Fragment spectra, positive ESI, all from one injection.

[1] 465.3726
81.071 : 98.78 = C6H9+
95.086 : 96.92 = C7H11+
105.070 : 66.02 = C8H9+
107.086 : 100.00 = C8H11+
109.101 : 65.38 = C8H13+
119.086 : 64.70 = C9H11+
121.101 : 56.10 = C9H13+
147.117 : 53.32 = C11H15+
405.352 : 62.70 = C30H45+ (C2H4O2 lost)
465.373 : 88.38 = C32H49O2+ precursor
-> Ion formula C32H49O2+; adduct and structure open. Class: Prenol lipids. Energy setting: 27.5.

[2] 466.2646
85.029 : 43.19 = C4H5O2+
93.071 : 45.41 = C7H9+
105.070 : 61.08 = C8H9+
119.086 : 50.20 = C9H11+
145.101 : 42.21 = C11H13+
159.117 : 85.11 = C12H15+
175.112 : 65.28 = C12H15O+
215.143 : 43.09 = C15H19O+
233.153 : 100.00 = C15H21O2+
251.164 : 44.51 = C15H23O3+
-> Likely formula C21H36O10 ([M+NH4]+, ion C21H40NO10+). Class: Prenol lipids. Energy setting: 27.5.
Chance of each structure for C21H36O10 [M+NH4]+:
  0.15 Atractyloside A, CC(C)(OC1OC(CO)C(O)C(O)C1O)C1CCC(O)(CO)C2CC(=O)C(C)(O)C2C1
  0.85 other

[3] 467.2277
81.071 : 100.00 = C6H9+
93.070 : 58.40 = C7H9+
95.086 : 66.11 = C7H11+
105.070 : 98.49 = C8H9+
107.086 : 91.41 = C8H11+
119.086 : 67.29 = C9H11+
159.117 : 60.30 = C12H15+
161.133 : 99.12 = C12H17+
163.148 : 89.21 = C12H19+
201.164 : 58.20 = C15H21+
-> Ion formula C24H35O9+; adduct and structure open. Energy setting: 27.5.

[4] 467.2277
69.034 : 54.00 = C4H5O+
81.071 : 75.88 = C6H9+
85.029 : 81.01 = C4H5O2+
95.086 : 77.10 = C7H11+
105.070 : 56.79 = C8H9+
107.086 : 46.70 = C8H11+
109.102 : 52.29 = C8H13+
127.039 : 74.61 = C6H7O3+
161.133 : 100.00 = C12H17+
219.175 : 49.19 = C15H23O+
-> Ion formula C24H35O9+; adduct and structure open. Energy setting: 27.5.

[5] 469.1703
53.039 : 8.20 = C4H5+
95.050 : 67.58 = C6H7O+
123.044 : 75.68 = C7H7O2+
140.047 : 23.90 = C7H8O3+•
155.070 : 43.70 = C8H11O3+
167.070 : 18.99 = C9H11O3+
181.050 : 28.20 = C9H9O4+
183.065 : 100.00 = C9H11O4+
208.073 : 10.00 = C11H12O4+•
225.076 : 20.70 = C11H13O5+
-> Likely formula C22H28O11 ([M+H]+, ion C22H29O11+). Energy setting: 27.5.
Chance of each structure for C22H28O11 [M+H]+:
  0.13 COc1cc(C(=O)C(CO)Oc2c(OC)cc(C(O)C(O)CO)cc2OC)cc(OC)c1O (in silico)
  0.87 other

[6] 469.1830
79.055 : 3.70
105.070 : 15.20 = C8H9+
133.065 : 14.10 = C9H9O+
137.060 : 5.20 = C8H9O2+
150.067 : 4.40
165.091 : 12.30 = C10H13O2+
193.086 : 55.91 = C11H13O3+
201.052 : 4.70 = C10H10NaO3+
216.076 : 100.00 = C11H13NaO3+•
409.162 : 10.60 = C22H26NaO6+ (C2H4O2 lost)
-> Likely formula C24H30O8 ([M+Na]+, ion C24H30NaO8+). Energy setting: 27.5.

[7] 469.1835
105.070 : 9.90 = C8H9+
118.042 : 8.30
133.065 : 13.79 = C9H9O+
150.067 : 5.10
165.091 : 7.90 = C10H13O2+
193.086 : 49.10 = C11H13O3+
194.094 : 4.30
201.052 : 5.10 = C10H10NaO3+
216.076 : 100.00 = C11H13NaO3+•
409.162 : 11.70 = C22H26NaO6+ (C2H4O2 lost)
-> Likely formula C24H30O8 ([M+Na]+, ion C24H30NaO8+). Energy setting: 27.5.

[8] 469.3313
67.055 : 47.29 = C5H7+
81.071 : 99.32 = C6H9+
93.071 : 57.08 = C7H9+
95.086 : 100.00 = C7H11+
105.070 : 49.39 = C8H9+
107.086 : 49.61 = C8H11+
109.102 : 61.52 = C8H13+
119.086 : 45.29 = C9H11+
405.315 : 56.40 = C29H41O+ (CH2O2 + H2O lost)
451.320 : 48.10 = C30H43O3+ (H2O lost)
-> Ion formula C30H45O4+; adduct and structure open. Class: Prenol lipids. Energy setting: 27.5.

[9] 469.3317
67.055 : 41.31 = C5H7+
69.071 : 48.10 = C5H9+
81.071 : 100.00 = C6H9+
93.071 : 42.80 = C7H9+
95.086 : 90.92 = C7H11+
105.071 : 35.21 = C8H9+
107.086 : 35.89 = C8H11+
109.102 : 72.12 = C8H13+
123.117 : 34.59 = C9H15+
469.326 : 41.31 = C30H45O4+ precursor
-> Ion formula C30H45O4+; adduct and structure open. Energy setting: 27.5.

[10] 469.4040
67.055 : 49.29 = C5H7+
69.071 : 46.61 = C5H9+
81.071 : 100.00 = C6H9+
93.071 : 35.89 = C7H9+
95.086 : 81.59 = C7H11+
107.086 : 47.90 = C8H11+
109.101 : 86.08 = C8H13+
119.086 : 33.40 = C9H11+
121.101 : 48.19 = C9H13+
123.117 : 38.89 = C9H15+
-> Ion formula C32H53O2+; adduct and structure open. Energy setting: 27.5.

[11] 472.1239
85.029 : 3.60
206.060 : 3.50
234.055 : 5.40 = C15H8NO2+
236.070 : 4.10 = C15H10NO2+
248.071 : 3.40
264.065 : 13.40 = C16H10NO3+
292.060 : 100.00 = C17H10NO4+ (C6H12O6 lost)
293.064 : 3.60
310.071 : 44.31 = C17H12NO5+ (C6H10O5 lost)
-> Ion formula C23H22NO10+; adduct and structure open. Energy setting: 27.5.

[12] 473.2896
67.055 : 52.49 = C5H7+
79.055 : 67.09 = C6H7+
81.034 : 100.00 = C5H5O+
81.070 : 43.99 = C6H9+
91.055 : 67.58 = C7H7+
93.070 : 55.42 = C7H9+
95.050 : 44.19 = C6H7O+
105.070 : 44.09 = C8H9+
119.086 : 32.30 = C9H11+
473.290 : 73.58 = C28H41O6+ precursor
-> Ion formula C28H41O6+; adduct and structure open. Energy setting: 27.5.

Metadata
Species named by the depositors: Liriodendron chinense
Mass spectrometer: Q Exactive
Project: Reference metabolome of Liriodendron chinense, several tissues, redundant spectra removed
